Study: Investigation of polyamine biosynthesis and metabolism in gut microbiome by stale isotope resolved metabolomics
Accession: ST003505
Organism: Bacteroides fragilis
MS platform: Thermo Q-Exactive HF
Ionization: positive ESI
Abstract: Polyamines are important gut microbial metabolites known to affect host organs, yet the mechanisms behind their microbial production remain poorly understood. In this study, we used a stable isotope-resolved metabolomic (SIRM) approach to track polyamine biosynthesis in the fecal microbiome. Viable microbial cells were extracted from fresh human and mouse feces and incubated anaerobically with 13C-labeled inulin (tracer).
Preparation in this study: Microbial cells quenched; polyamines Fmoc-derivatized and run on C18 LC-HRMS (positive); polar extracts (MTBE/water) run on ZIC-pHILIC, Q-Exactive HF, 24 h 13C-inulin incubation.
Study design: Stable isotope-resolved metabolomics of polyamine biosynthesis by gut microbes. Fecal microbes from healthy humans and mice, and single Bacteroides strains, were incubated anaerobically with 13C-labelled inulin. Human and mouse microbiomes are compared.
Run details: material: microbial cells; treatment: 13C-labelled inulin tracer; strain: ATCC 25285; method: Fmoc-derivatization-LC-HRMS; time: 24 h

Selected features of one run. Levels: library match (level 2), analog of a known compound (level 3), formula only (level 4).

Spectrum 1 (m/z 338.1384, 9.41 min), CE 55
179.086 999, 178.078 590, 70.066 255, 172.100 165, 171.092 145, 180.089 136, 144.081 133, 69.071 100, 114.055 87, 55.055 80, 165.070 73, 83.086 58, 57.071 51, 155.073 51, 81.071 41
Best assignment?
Ion formula C20H20NO4+; adduct and structure open. Likely class: Fluorenes. Confidence 1.00.
Peak assignments: m/z 179.086 C14H11+; m/z 178.078 C14H10+•; m/z 165.070 C13H9+; m/z 144.081 C10H10N+; m/z 114.055 C5H8NO2+; m/z 83.086 C6H11+; m/z 81.071 C6H9+; m/z 70.066 C4H8N+; m/z 69.071 C5H9+; m/z 57.071 C4H9+; m/z 55.055 C4H7+

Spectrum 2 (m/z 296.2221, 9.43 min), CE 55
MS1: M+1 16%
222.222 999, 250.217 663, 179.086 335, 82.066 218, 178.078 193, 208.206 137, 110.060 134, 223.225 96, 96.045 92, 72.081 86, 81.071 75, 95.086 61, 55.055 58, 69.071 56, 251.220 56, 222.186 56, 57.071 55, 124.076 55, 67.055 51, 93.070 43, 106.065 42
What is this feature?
Ion formula C17H30NO3+; adduct and structure open. Confidence 0.99.
Peak assignments: m/z 250.217 C16H28NO+ (loss of CH2O2); m/z 222.222 C15H28N+ (loss of C2H2O3); m/z 222.186 C14H24NO+ (loss of C3H6O2); m/z 208.206 C14H26N+ (loss of C3H4O3); m/z 124.076 C7H10NO+; m/z 110.060 C6H8NO+; m/z 106.065 C7H8N+; m/z 96.045 C5H6NO+; m/z 95.086 C7H11+; m/z 93.070 C7H9+; m/z 82.066 C5H8N+; m/z 81.071 C6H9+; m/z 72.081 C4H10N+; m/z 69.071 C5H9+; m/z 67.055 C5H7+; m/z 57.071 C4H9+; m/z 55.055 C4H7+

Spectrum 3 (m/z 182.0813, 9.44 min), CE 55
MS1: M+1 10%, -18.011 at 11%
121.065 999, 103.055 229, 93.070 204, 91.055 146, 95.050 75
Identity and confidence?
Ion formula C9H12NO3+; adduct and structure open. Confidence 1.00.
Peak assignments: m/z 121.065 C8H9O+ (loss of CH3NO2); m/z 103.055 C8H7+ (loss of CH5NO3); m/z 95.050 C6H7O+ (loss of C3H5NO2); m/z 93.070 C7H9+ (loss of C2H3NO3); m/z 91.055 C7H7+ (loss of C2H5NO3)

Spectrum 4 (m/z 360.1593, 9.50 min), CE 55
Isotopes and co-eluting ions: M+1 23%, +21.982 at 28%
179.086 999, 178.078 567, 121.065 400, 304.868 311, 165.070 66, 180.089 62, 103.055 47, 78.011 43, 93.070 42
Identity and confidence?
Ion formula C23H22NO3+; adduct and structure open. Likely class: Fluorenes. Confidence 0.96.
Peak assignments: m/z 179.086 C14H11+; m/z 178.078 C14H10+•; m/z 165.070 C13H9+; m/z 121.065 C8H9O+; m/z 103.055 C8H7+; m/z 93.070 C7H9+

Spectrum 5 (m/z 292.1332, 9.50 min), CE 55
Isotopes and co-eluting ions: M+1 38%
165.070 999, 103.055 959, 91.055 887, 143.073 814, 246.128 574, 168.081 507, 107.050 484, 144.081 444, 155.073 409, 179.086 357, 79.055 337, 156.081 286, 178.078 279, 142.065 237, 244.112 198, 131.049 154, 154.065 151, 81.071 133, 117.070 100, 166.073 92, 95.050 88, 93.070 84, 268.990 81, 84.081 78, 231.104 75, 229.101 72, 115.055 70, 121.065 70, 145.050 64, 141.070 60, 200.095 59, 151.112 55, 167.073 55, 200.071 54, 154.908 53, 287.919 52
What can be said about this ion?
C19H18NO2+; most likely C19H17NO2 as [M+H]+. No structure assigned. Confidence 0.93.
Peak assignments: m/z 244.112 C18H14N+ (loss of CH4O2); m/z 200.071 C12H10NO2+ (loss of C7H8); m/z 179.086 C14H11+; m/z 178.078 C14H10+•; m/z 168.081 C12H10N+; m/z 165.070 C13H9+; m/z 156.081 C11H10N+; m/z 155.073 C11H9N+•; m/z 154.065 C11H8N+; m/z 144.081 C10H10N+; m/z 143.073 C10H9N+•; m/z 142.065 C10H8N+; m/z 141.070 C11H9+; m/z 131.049 C9H7O+; m/z 121.065 C8H9O+; m/z 117.070 C9H9+; m/z 115.055 C9H7+; m/z 107.050 C7H7O+; m/z 103.055 C8H7+; m/z 95.050 C6H7O+; m/z 93.070 C7H9+; m/z 91.055 C7H7+; m/z 84.081 C5H10N+; m/z 81.071 C6H9+; m/z 79.055 C6H7+
Possible structures for C19H17NO2 [M+H]+ (probability): 2-(naphthalen-2-ylamino)-3-phenylpropanoic acid, O=C(O)C(Cc1ccccc1)Nc1ccc2ccccc2c1 (24%); 3-phenyl-2-(3-phenylpyrrol-1-yl)propanoic acid, O=C(O)C(Cc1ccccc1)n1ccc(-c2ccccc2)c1 (17%); 2-(naphthalen-1-ylamino)-3-phenylpropanoic acid, O=C(O)C(Cc1ccccc1)Nc1cccc2ccccc12 (9%); none of these (50%)

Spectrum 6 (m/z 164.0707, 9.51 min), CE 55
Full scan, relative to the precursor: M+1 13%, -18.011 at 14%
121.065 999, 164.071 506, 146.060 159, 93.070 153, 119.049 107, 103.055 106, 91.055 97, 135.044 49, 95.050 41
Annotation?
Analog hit: noroxyhydrastinine | O=C1NCCc2cc3c(cc21)OCO3 | [M+H]+ | delta -27.9949 | -CO. So [M+H]+ of C9H9NO2. The scaffold is a hypothesis.
Peak assignments: m/z 164.071 precursor; m/z 146.060 C9H8NO+ (loss of H2O); m/z 135.044 C8H7O2+ (loss of CH3N); m/z 121.065 C8H9O+ (loss of HNCO); m/z 119.049 C8H7O+ (loss of CH3NO); m/z 91.055 C7H7+ (loss of C2H3NO2)

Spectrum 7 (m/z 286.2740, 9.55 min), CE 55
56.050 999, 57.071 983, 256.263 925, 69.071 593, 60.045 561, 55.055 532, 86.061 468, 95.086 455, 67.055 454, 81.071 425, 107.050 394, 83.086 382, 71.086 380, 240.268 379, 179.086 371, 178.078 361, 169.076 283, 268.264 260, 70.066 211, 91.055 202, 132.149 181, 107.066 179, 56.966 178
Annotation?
Ion formula C17H36NO2+; adduct and structure open. Likely class: Organooxygen compounds. Confidence 1.00.
Peak assignments: m/z 268.264 C17H34NO+ (loss of H2O); m/z 95.086 C7H11+; m/z 91.055 C7H7+; m/z 86.061 C4H8NO+; m/z 83.086 C6H11+; m/z 81.071 C6H9+; m/z 71.086 C5H11+; m/z 70.066 C4H8N+; m/z 69.071 C5H9+; m/z 67.055 C5H7+; m/z 60.045 C2H6NO+; m/z 57.071 C4H9+; m/z 56.050 C3H6N+; m/z 55.055 C4H7+

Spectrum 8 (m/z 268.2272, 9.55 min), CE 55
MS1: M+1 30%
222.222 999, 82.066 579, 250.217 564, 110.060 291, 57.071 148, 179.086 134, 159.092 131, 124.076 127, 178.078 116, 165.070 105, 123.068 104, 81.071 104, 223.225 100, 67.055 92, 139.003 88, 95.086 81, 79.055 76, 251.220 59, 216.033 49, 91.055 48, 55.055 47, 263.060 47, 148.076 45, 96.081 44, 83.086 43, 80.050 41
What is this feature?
Ion formula C16H30NO2+; adduct and structure open. Confidence 0.99.
Peak assignments: m/z 222.222 C15H28N+ (loss of CH2O2); m/z 124.076 C7H10NO+; m/z 123.068 C7H9NO+•; m/z 110.060 C6H8NO+; m/z 96.081 C6H10N+; m/z 95.086 C7H11+; m/z 91.055 C7H7+; m/z 83.086 C6H11+; m/z 82.066 C5H8N+; m/z 81.071 C6H9+; m/z 80.050 C5H6N+; m/z 79.055 C6H7+; m/z 67.055 C5H7+; m/z 57.071 C4H9+; m/z 55.055 C4H7+

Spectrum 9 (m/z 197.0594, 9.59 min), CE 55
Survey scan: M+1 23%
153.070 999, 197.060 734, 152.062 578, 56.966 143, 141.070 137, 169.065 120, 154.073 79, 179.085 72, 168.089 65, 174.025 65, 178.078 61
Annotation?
C13H9O2+; most likely C13H8O2 as [M+H]+. No structure assigned. Confidence 0.92.
Peak assignments: m/z 197.060 precursor; m/z 169.065 C12H9O+ (loss of CO); m/z 153.070 C12H9+ (loss of CO2); m/z 152.062 C12H8+•; m/z 141.070 C11H9+ (loss of C2O2)
Possible structures for C13H8O2 [M+H]+ (probability): 6H-benzo[c]chromen-6-one, O=c1oc2ccccc2c2ccccc12 (46%); C=c1oc(=O)c2cccc3cccc1c32 (6%); none of these (48%)

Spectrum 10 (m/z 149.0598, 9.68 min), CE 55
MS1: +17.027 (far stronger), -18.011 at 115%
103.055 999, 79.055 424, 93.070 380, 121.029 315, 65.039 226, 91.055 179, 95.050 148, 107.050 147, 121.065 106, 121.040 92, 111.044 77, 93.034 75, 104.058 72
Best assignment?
Ion formula C9H9O2+; adduct and structure open. Confidence 1.00.
Peak assignments: m/z 121.065 C8H9O+ (loss of CO); m/z 121.029 C7H5O2+ (loss of C2H4); m/z 111.044 C6H7O2+ (loss of C3H2); m/z 107.050 C7H7O+ (loss of C2H2O); m/z 103.055 C8H7+ (loss of CH2O2); m/z 95.050 C6H7O+ (loss of C3H2O); m/z 93.070 C7H9+ (loss of C2O2); m/z 93.034 C6H5O+ (loss of C3H4O); m/z 91.055 C7H7+ (loss of C2H2O2); m/z 79.055 C6H7+ (loss of C3H2O2); m/z 65.039 C5H5+ (loss of C4H4O2)

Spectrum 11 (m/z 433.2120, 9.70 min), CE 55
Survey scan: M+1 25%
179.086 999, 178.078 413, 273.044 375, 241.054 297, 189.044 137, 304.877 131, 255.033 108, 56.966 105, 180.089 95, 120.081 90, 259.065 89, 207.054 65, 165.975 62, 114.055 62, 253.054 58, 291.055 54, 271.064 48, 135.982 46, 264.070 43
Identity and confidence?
Ion formula C26H29N2O4+; adduct and structure open. Another ion of the same compound would help confirm this. Confidence 0.92.
Peak assignments: m/z 189.044 C10H7NO3+•; m/z 179.086 C14H11+; m/z 178.078 C14H10+•; m/z 120.081 C8H10N+; m/z 114.055 C5H8NO2+

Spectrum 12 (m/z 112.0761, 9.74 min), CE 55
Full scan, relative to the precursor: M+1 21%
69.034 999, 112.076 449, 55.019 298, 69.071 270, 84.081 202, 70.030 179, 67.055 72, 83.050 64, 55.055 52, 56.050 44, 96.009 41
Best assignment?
C6H9NO, [M+H]+: N-Vinyl-2-pyrrolidone or an isomer (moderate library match). C=CN1CCCC1=O.
Peak assignments: m/z 112.076 precursor; m/z 84.081 C5H10N+ (loss of CO); m/z 69.071 C5H9+ (loss of HNCO); m/z 69.034 C4H5O+ (loss of C2H5N); m/z 67.055 C5H7+ (loss of CH3NO); m/z 56.050 C3H6N+ (loss of C3H4O)
